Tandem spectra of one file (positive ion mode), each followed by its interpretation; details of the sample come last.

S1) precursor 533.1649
69.034  6% "C4H5O+"; 81.034  7% "C5H5O+"; 81.071  6% "C6H9+"; 85.029  8% "C4H5O2+"; 89.039  5% "C7H5+"; 91.055  6% "C7H7+"; 93.070  5% "C7H9+"; 95.049  3%; 95.086  4% "C7H11+"; 97.029  4%; 105.070  3%; 107.086  6% "C8H11+"; 109.101  4% "C8H13+"; 117.034  18% "C8H5O+"; 119.049  6% "C8H7O+"; 119.086  3%; 121.101  5% "C9H13+"; 127.039  4%; 135.080  3%; 137.060  7% "C8H9O2+"; 145.028  49% "C9H5O2+"; 147.044  33% "C9H7O2+"; 149.060  8% "C9H9O2+"; 177.055  100% "C10H9O3+"; 191.143  9% "C13H19O+"; 321.096  6% "C16H17O7+"; 339.108  4%
Assignment: The ion is C26H29O12+. Class: Cinnamic acids and derivatives. Collision energy 27.5.

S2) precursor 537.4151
55.055  18% "C4H7+"; 57.034  6% "C3H5O+"; 57.071  38% "C4H9+"; 67.055  26% "C5H7+"; 69.071  10% "C5H9+"; 71.086  27% "C5H11+"; 79.055  16% "C6H7+"; 81.034  36% "C5H5O+"; 81.071  35% "C6H9+"; 83.050  7% "C5H7O+"; 83.086  24% "C6H11+"; 85.029  20% "C4H5O2+"; 85.102  15% "C6H13+"; 91.055  20% "C7H7+"; 93.070  12% "C7H9+"; 95.050  14% "C6H7O+"; 95.086  29% "C7H11+"; 97.102  10% "C7H13+"; 105.070  13% "C8H9+"; 107.086  5% "C8H11+"; 109.101  14% "C8H13+"; 111.081  8% "C7H11O+"; 119.086  11% "C9H11+"; 121.102  8% "C9H13+"; 123.117  7% "C9H15+"; 129.070  8% "C10H9+"; 131.086  7% "C10H11+"; 133.101  7% "C10H13+"; 147.117  10% "C11H15+"; 157.101  8% "C12H13+"; 175.112  11% "C12H15O+"; 181.049  8% "C9H9O4+"; 193.122  49% "C12H17O2+"; 211.133  54% "C12H19O3+"; 253.252  6% "C17H33O+"; 537.415  100% "precursor"
Assignment: The ion is C32H57O6+. Class: Glycerolipids. Collision energy 27.5.

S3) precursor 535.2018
69.034  5% "C4H5O+"; 81.034  4%; 85.029  7% "C4H5O2+"; 91.055  19% "C7H7+"; 97.029  5% "C5H5O2+"; 105.070  3%; 119.049  32% "C8H7O+"; 137.060  7% "C8H9O2+"; 139.039  3%; 145.028  6% "C9H5O2+"; 147.044  28% "C9H7O2+"; 167.070  3%; 175.039  52% "C10H7O3+"; 177.055  11% "C10H9O3+"; 179.070  4%; 197.048  5%; 207.065  100% "C11H11O4+"; 208.068  4%; 353.051  8%; 369.117  5% "C17H21O9+ (loss of C6H14O5)"
Assignment: Ion C23H35O14+, likely [M+H]+ of C23H34O14; structure open. Collision energy 27.5.
Candidates for C23H34O14 [M+H]+, with the chance of each: COc1cc(C=CC(=O)OCC2OC(OCC(O)C(O)C(O)C(C)O)C(O)C(O)C2O)cc(OC)c1O (in silico): 20% | other: 80%

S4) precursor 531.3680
55.055  30% "C4H7+"; 67.055  59% "C5H7+"; 69.071  21% "C5H9+"; 79.055  46% "C6H7+"; 81.071  56% "C6H9+"; 91.055  42% "C7H7+"; 93.070  46% "C7H9+"; 95.086  29% "C7H11+"; 105.070  51% "C8H9+"; 107.086  36% "C8H11+"; 109.101  32% "C8H13+"; 117.070  18% "C9H9+"; 119.086  33% "C9H11+"; 121.102  19% "C9H13+"; 129.070  16% "C10H9+"; 131.086  34% "C10H11+"; 133.101  39% "C10H13+"; 135.117  23% "C10H15+"; 143.085  19% "C11H11+"; 145.101  41% "C11H13+"; 147.117  22% "C11H15+"; 157.101  20% "C12H13+"; 159.117  26% "C12H15+"; 161.133  15% "C12H17+"; 171.117  22% "C13H15+"; 173.132  20% "C13H17+"; 185.132  19% "C14H17+"; 253.143  13% "C14H21O4+"; 255.158  16% "C14H23O4+"; 259.205  27% "C18H27O+"; 421.310  25% "C29H41O2+ (loss of C3H10O4)"; 439.320  18% "C29H43O3+ (loss of C3H8O3)"; 457.331  18% "C29H45O4+ (loss of C3H6O2)"; 503.372  32% "C31H51O5+ (loss of CO)"; 513.357  100% "C32H49O5+ (loss of H2O)"; 531.368  50% "precursor"
Assignment: The ion is C32H51O6+. Collision energy 27.5.

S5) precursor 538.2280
69.034  6% "C4H5O+"; 70.066  7%; 71.050  9% "C4H7O+"; 81.034  4%; 81.070  3%; 85.029  10% "C4H5O2+"; 91.055  3%; 93.070  5% "C7H9+"; 95.050  13% "C6H7O+"; 97.029  4% "C5H5O2+"; 99.044  35% "C5H7O2+"; 107.049  54% "C7H7O+"; 107.086  3%; 109.029  3%; 109.101  3%; 121.065  9% "C8H9O+"; 133.101  3%; 137.060  26% "C8H9O2+"; 159.080  5% "C11H11O+"; 160.088  4%; 161.060  17% "C10H9O2+"; 162.067  3%; 167.143  3%; 177.055  13% "C10H9O3+"; 179.143  4%; 209.153  12% "C13H21O2+"; 233.116  3%; 241.086  10% "C15H13O3+"; 245.081  4%; 323.128  6%; 341.138  100% "C20H21O5+ (loss of C6H15NO6)"
Assignment: Ion C26H36NO11+, likely [M+NH4]+ of C26H32O11; structure open. Collision energy 27.5.

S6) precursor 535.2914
55.055  9% "C4H7+"; 67.055  10% "C5H7+"; 69.034  21% "C4H5O+"; 69.071  10% "C5H9+"; 79.055  29% "C6H7+"; 81.034  18% "C5H5O+"; 81.071  18% "C6H9+"; 85.029  26% "C4H5O2+"; 91.055  26% "C7H7+"; 93.070  77% "C7H9+"; 95.050  15% "C6H7O+"; 95.086  18% "C7H11+"; 105.070  36% "C8H9+"; 107.086  32% "C8H11+"; 109.065  14% "C7H9O+"; 109.102  11% "C8H13+"; 119.086  20% "C9H11+"; 121.066  15% "C8H9O+"; 121.101  100% "C9H13+"; 123.081  15% "C8H11O+"; 123.117  13% "C9H15+"; 127.039  13% "C6H7O3+"; 131.086  13% "C10H11+"; 133.065  32% "C9H9O+"; 133.101  10% "C10H13+"; 137.060  11% "C8H9O2+"; 137.096  33% "C9H13O+"; 149.096  94% "C10H13O+"; 163.039  12% "C9H7O3+"; 167.107  25% "C10H15O2+"; 189.127  16% "C13H17O+"; 191.143  10% "C13H19O+"; 207.065  13% "C11H11O4+"; 207.138  17% "C13H19O2+"; 291.122  9%; 311.150  18% "C16H23O6+"
Assignment: The ion is C29H43O9+. Collision energy 27.5.

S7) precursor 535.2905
67.055  14% "C5H7+"; 69.034  15% "C4H5O+"; 79.055  29% "C6H7+"; 81.034  16% "C5H5O+"; 81.071  21% "C6H9+"; 85.029  32% "C4H5O2+"; 91.055  38% "C7H7+"; 93.070  88% "C7H9+"; 95.086  12% "C7H11+"; 105.070  25% "C8H9+"; 107.086  24% "C8H11+"; 109.029  13% "C6H5O2+"; 109.102  14% "C8H13+"; 119.049  12% "C8H7O+"; 119.086  22% "C9H11+"; 121.101  100% "C9H13+"; 123.117  32% "C9H15+"; 127.039  9% "C6H7O3+"; 131.086  17% "C10H11+"; 137.060  19% "C8H9O2+"; 137.096  28% "C9H13O+"; 145.101  9% "C11H13+"; 147.044  14% "C9H7O2+"; 147.117  9% "C11H15+"; 149.096  70% "C10H13O+"; 151.039  10% "C8H7O3+"; 163.039  17% "C9H7O3+"; 167.107  21% "C10H15O2+"; 175.039  14% "C10H7O3+"; 177.055  12% "C10H9O3+"; 189.127  12% "C13H17O+"; 207.065  43% "C11H11O4+"; 207.138  22% "C13H19O2+"; 293.138  13% "C16H21O5+"; 302.219  10%; 311.149  13% "C16H23O6+"
Assignment: The ion is C29H43O9+. Collision energy 27.5.

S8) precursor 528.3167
55.055  27% "C4H7+"; 57.034  15% "C3H5O+"; 67.055  40% "C5H7+"; 79.055  39% "C6H7+"; 81.034  65% "C5H5O+"; 81.071  40% "C6H9+"; 83.050  29% "C5H7O+"; 83.086  27% "C6H11+"; 85.029  26% "C4H5O2+"; 91.055  39% "C7H7+"; 93.070  36% "C7H9+"; 95.050  27% "C6H7O+"; 95.086  15% "C7H11+"; 105.070  27% "C8H9+"; 107.050  14% "C7H7O+"; 107.086  17% "C8H11+"; 111.081  12% "C7H11O+"; 117.070  11% "C9H9+"; 119.086  30% "C9H11+"; 121.101  19% "C9H13+"; 129.071  12% "C10H9+"; 131.086  12% "C10H11+"; 133.101  13% "C10H13+"; 135.117  11% "C10H15+"; 145.101  20% "C11H13+"; 147.117  12% "C11H15+"; 157.101  11% "C12H13+"; 163.112  22% "C11H15O+"; 175.113  13% "C12H15O+"; 193.122  49% "C12H17O2+"; 211.133  88% "C12H19O3+"; 267.159  18% "C15H23O4+"; 283.154  100% "C15H23O5+"; 285.170  60% "C15H25O5+"; 475.270  12% "C27H39O7+ (loss of 2 H2O + NH3)"; 493.279  73% "C27H41O8+ (loss of H2O + NH3)"
Assignment: Ion C27H46NO9+, likely [M+NH4]+ of C27H42O9; structure open. Collision energy 27.5.

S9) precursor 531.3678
55.055  36% "C4H7+"; 67.055  74% "C5H7+"; 69.071  25% "C5H9+"; 79.055  55% "C6H7+"; 81.071  62% "C6H9+"; 91.055  53% "C7H7+"; 93.070  59% "C7H9+"; 95.086  43% "C7H11+"; 105.070  53% "C8H9+"; 107.086  44% "C8H11+"; 109.102  24% "C8H13+"; 117.070  22% "C9H9+"; 119.086  50% "C9H11+"; 121.101  18% "C9H13+"; 131.086  44% "C10H11+"; 133.101  43% "C10H13+"; 135.117  28% "C10H15+"; 143.086  25% "C11H11+"; 145.101  46% "C11H13+"; 147.117  30% "C11H15+"; 157.101  29% "C12H13+"; 159.117  36% "C12H15+"; 161.133  21% "C12H17+"; 171.117  31% "C13H15+"; 173.132  26% "C13H17+"; 183.117  17% "C14H15+"; 185.132  22% "C14H17+"; 241.195  19% "C18H25+"; 255.158  18% "C14H23O4+"; 259.206  36% "C18H27O+"; 421.310  23% "C29H41O2+ (loss of C3H10O4)"; 439.321  19% "C29H43O3+ (loss of C3H8O3)"; 457.331  18% "C29H45O4+ (loss of C3H6O2)"; 503.373  29% "C31H51O5+ (loss of CO)"; 513.358  100% "C32H49O5+ (loss of H2O)"; 531.368  46% "precursor"
Assignment: The ion is C32H51O6+. Collision energy 27.5.

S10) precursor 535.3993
55.055  27% "C4H7+"; 57.034  5% "C3H5O+"; 57.071  47% "C4H9+"; 67.055  47% "C5H7+"; 69.071  17% "C5H9+"; 71.086  37% "C5H11+"; 79.055  31% "C6H7+"; 81.034  10% "C5H5O+"; 81.071  50% "C6H9+"; 83.050  4% "C5H7O+"; 83.086  17% "C6H11+"; 85.102  20% "C6H13+"; 91.055  18% "C7H7+"; 93.070  20% "C7H9+"; 95.050  28% "C6H7O+"; 95.086  40% "C7H11+"; 97.102  12% "C7H13+"; 105.070  10% "C8H9+"; 107.050  18% "C7H7O+"; 107.086  10% "C8H11+"; 109.102  21% "C8H13+"; 117.070  10% "C9H9+"; 121.065  7% "C8H9O+"; 123.117  5% "C9H15+"; 131.086  8% "C10H11+"; 133.101  5% "C10H13+"; 159.117  9% "C12H15+"; 187.112  5% "C13H15O+"; 205.122  9% "C13H17O2+"; 223.133  72% "C13H19O3+"; 239.237  9% "C16H31O+"; 279.159  7% "C16H23O4+"; 300.063  7%; 313.273  6% "C19H37O3+"; 315.086  14%; 535.399  100% "precursor"
Assignment: The ion is C32H55O6+. Collision energy 27.5.

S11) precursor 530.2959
55.019  4% "C3H3O+"; 57.034  8% "C3H5O+"; 61.029  4% "C2H5O2+"; 67.055  3%; 69.034  10% "C4H5O+"; 71.086  4%; 73.029  11% "C3H5O2+"; 81.034  3%; 81.071  4% "C6H9+"; 85.029  28% "C4H5O2+"; 91.055  5% "C7H7+"; 97.029  14% "C5H5O2+"; 105.070  12% "C8H9+"; 107.086  3%; 115.039  9% "C5H7O3+"; 117.070  5% "C9H9+"; 119.086  15% "C9H11+"; 127.039  8% "C6H7O3+"; 130.078  4%; 131.086  10% "C10H11+"; 133.050  9% "C5H9O4+"; 145.050  9% "C6H9O4+"; 145.101  100% "C11H13+"; 159.117  16% "C12H15+"; 163.060  4% "C6H11O5+"; 201.164  44% "C15H21+"
Assignment: Ion C26H44NO10+, likely [M+NH4]+ of C26H40O10; structure open. Collision energy 27.5.

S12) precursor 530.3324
55.055  19% "C4H7+"; 57.034  16% "C3H5O+"; 67.055  25% "C5H7+"; 69.071  5% "C5H9+"; 71.050  6% "C4H7O+"; 79.055  27% "C6H7+"; 81.034  69% "C5H5O+"; 81.071  26% "C6H9+"; 83.050  19% "C5H7O+"; 83.086  20% "C6H11+"; 85.029  23% "C4H5O2+"; 91.055  37% "C7H7+"; 93.070  18% "C7H9+"; 95.050  26% "C6H7O+"; 95.086  11% "C7H11+"; 105.070  24% "C8H9+"; 107.049  8% "C7H7O+"; 107.086  9% "C8H11+"; 109.065  5% "C7H9O+"; 111.081  11% "C7H11O+"; 119.086  18% "C9H11+"; 121.101  10% "C9H13+"; 129.070  11% "C10H9+"; 131.085  10% "C10H11+"; 133.101  13% "C10H13+"; 147.117  17% "C11H15+"; 149.096  7% "C10H13O+"; 157.101  14% "C12H13+"; 175.112  18% "C12H15O+"; 193.122  64% "C12H17O2+"; 211.133  100% "C12H19O3+"; 267.159  24% "C15H23O4+"; 285.170  83% "C15H25O5+"; 459.273  7%; 477.285  11% "C27H41O7+ (loss of 2 H2O + NH3)"; 495.296  26% "C27H43O8+ (loss of H2O + NH3)"
Assignment: Ion C27H48NO9+, likely [M+NH4]+ of C27H44O9; structure open. Collision energy 27.5.

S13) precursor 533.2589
57.034  7% "C3H5O+"; 61.029  11% "C2H5O2+"; 69.034  34% "C4H5O+"; 69.071  9% "C5H9+"; 71.050  5% "C4H7O+"; 73.029  5% "C3H5O2+"; 81.034  15% "C5H5O+"; 81.071  6% "C6H9+"; 85.029  100% "C4H5O2+"; 87.045  5% "C4H7O2+"; 91.039  6% "C3H7O3+"; 91.055  6% "C7H7+"; 93.070  6% "C7H9+"; 95.050  9% "C6H7O+"; 95.086  7% "C7H11+"; 97.029  35% "C5H5O2+"; 99.044  5% "C5H7O2+"; 105.070  7% "C8H9+"; 107.086  8% "C8H11+"; 109.029  10% "C6H5O2+"; 109.065  5% "C7H9O+"; 119.086  6% "C9H11+"; 121.101  5% "C9H13+"; 123.081  21% "C8H11O+"; 127.039  29% "C6H7O3+"; 133.101  7% "C10H13+"; 135.080  33% "C9H11O+"; 145.049  37% "C6H9O4+"; 147.044  10% "C9H7O2+"; 163.060  7% "C6H11O5+"; 165.127  21% "C11H17O+"; 191.143  94% "C13H19O+"; 193.159  11% "C13H21O+"; 209.153  15% "C13H21O2+"; 371.206  9% "C19H31O7+ (loss of C6H10O5)"; 533.259  29% "precursor"
Assignment: The ion is C25H41O12+. Collision energy 27.5.

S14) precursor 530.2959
57.034  9% "C3H5O+"; 67.055  4% "C5H7+"; 69.034  29% "C4H5O+"; 71.086  4%; 79.055  4%; 81.071  6% "C6H9+"; 85.029  28% "C4H5O2+"; 87.045  20% "C4H7O2+"; 91.055  6% "C7H7+"; 93.071  4%; 95.086  3%; 97.029  27% "C5H5O2+"; 105.070  10% "C8H9+"; 107.085  4% "C8H11+"; 115.039  38% "C5H7O3+"; 117.070  4% "C9H9+"; 119.086  16% "C9H11+"; 127.039  6% "C6H7O3+"; 130.077  4%; 131.086  11% "C10H11+"; 133.050  40% "C5H9O4+"; 143.086  3%; 145.050  8% "C6H9O4+"; 145.101  100% "C11H13+"; 150.076  8% "C5H12NO4+"; 157.101  4%; 159.117  17% "C12H15+"; 201.164  49% "C15H21+"
Assignment: Ion C26H44NO10+, likely [M+NH4]+ of C26H40O10; structure open. Collision energy 27.5.

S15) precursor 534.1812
55.019  3%; 57.034  3%; 61.029  5% "C2H5O2+"; 69.034  8% "C4H5O+"; 70.066  16%; 81.034  4% "C5H5O+"; 85.029  32% "C4H5O2+"; 97.029  9% "C5H5O2+"; 109.029  3%; 123.044  4%; 127.039  6% "C6H7O3+"; 131.049  3%; 137.060  4%; 145.049  6% "C6H9O4+"; 147.044  6% "C9H7O2+"; 151.039  6% "C8H7O3+"; 177.054  17% "C10H9O3+"; 189.055  4%; 191.070  13% "C11H11O3+"; 197.059  4% "C13H9O2+"; 203.071  4% "C12H11O3+"; 207.065  3%; 214.062  4%; 215.070  5% "C13H11O3+"; 217.050  6% "C12H9O4+"; 219.065  14% "C12H11O4+"; 221.044  4% "C11H9O5+"; 229.086  5% "C14H13O3+"; 231.066  7% "C13H11O4+"; 243.064  5%; 273.076  3%; 337.091  100% "C16H17O8+ (loss of C6H15NO6)"
Assignment: Ion C22H32NO14+, likely [M+NH4]+ of C22H28O14; structure open. Collision energy 27.5.

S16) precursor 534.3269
55.055  8% "C4H7+"; 59.050  9% "C3H7O+"; 67.055  14% "C5H7+"; 69.034  7% "C4H5O+"; 69.071  15% "C5H9+"; 71.050  27% "C4H7O+"; 79.055  19% "C6H7+"; 81.071  67% "C6H9+"; 85.029  7% "C4H5O2+"; 91.055  15% "C7H7+"; 93.070  42% "C7H9+"; 95.050  17% "C6H7O+"; 95.086  24% "C7H11+"; 97.029  6% "C5H5O2+"; 97.065  14% "C6H9O+"; 105.070  12% "C8H9+"; 107.086  21% "C8H11+"; 109.101  12% "C8H13+"; 119.086  9% "C9H11+"; 121.065  7% "C8H9O+"; 121.101  92% "C9H13+"; 123.117  35% "C9H15+"; 125.060  15% "C7H9O2+"; 131.086  6% "C10H11+"; 133.101  9% "C10H13+"; 135.117  21% "C10H15+"; 139.112  22% "C9H15O+"; 148.076  6%; 149.096  14% "C10H13O+"; 153.127  100% "C10H17O+"; 167.107  82% "C10H15O2+"; 185.117  69% "C10H17O3+"; 301.216  6%; 319.227  8%; 329.159  11%; 337.236  7%
Assignment: Ion C26H48NO10+, likely [M+NH4]+ of C26H44O10; structure open. Collision energy 27.5.

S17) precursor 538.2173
93.070  8% "C7H9+"; 94.066  10% "C6H8N+"; 95.073  9%; 96.081  19% "C6H10N+"; 108.081  15% "C7H10N+"; 110.097  36% "C7H12N+"; 120.045  7% "C7H6NO+"; 120.081  23% "C8H10N+"; 124.076  7% "C7H10NO+"; 136.076  8% "C8H10NO+"; 138.091  47% "C8H12NO+"; 144.044  8% "C9H6NO+"; 146.060  7% "C9H8NO+"; 166.050  7% "C8H8NO3+"; 166.086  100% "C9H12NO2+"; 172.039  35% "C10H6NO2+"; 190.050  17% "C10H8NO3+"; 204.065  15% "C11H10NO3+"; 237.102  16% "C15H13N2O+"; 251.118  11% "C16H15N2O+"; 253.097  8% "C15H13N2O2+"; 265.097  23% "C16H13N2O2+"; 273.123  7% "C15H17N2O3+"; 278.065  9% "C13H12NO6+"; 279.113  11% "C17H15N2O2+"; 283.107  7% "C16H15N2O3+"; 293.092  24% "C17H13N2O3+"; 297.123  7% "C17H17N2O3+"; 325.118  23% "C18H17N2O4+"; 335.102  9%; 341.109  27%; 353.113  29% "C19H17N2O5+ (loss of C9H15NO3)"; 465.189  11% "C25H27N3O6+•"; 478.198  9% "C26H28N3O6+ (loss of C2H4O2)"; 488.182  14% "C27H26N3O6+ (loss of CH6O2)"; 506.192  63% "C27H28N3O7+ (loss of CH4O)"
Assignment: Ion C28H32N3O8+, likely [M+H]+ of C28H31N3O8; structure open. Collision energy 27.5.

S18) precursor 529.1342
197.081  8% "C10H13O4+"; 239.092  4% "C12H15O5+"; 308.068  31% "C18H12O5+•"; 310.047  3%; 325.070  3%; 335.055  5% "C19H11O6+ (loss of C7H14O6)"; 367.081  100% "C20H15O7+ (loss of C6H10O5)"
Assignment: Formula only (level 4): C26H24O12, [M+H]+. Collision energy 27.5.

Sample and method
Species named by the depositors: Carya illinoinensis
Instrument: Q Exactive
Dataset: Reference metabolome of Carya illinoinensis, several tissues, redundant spectra removed
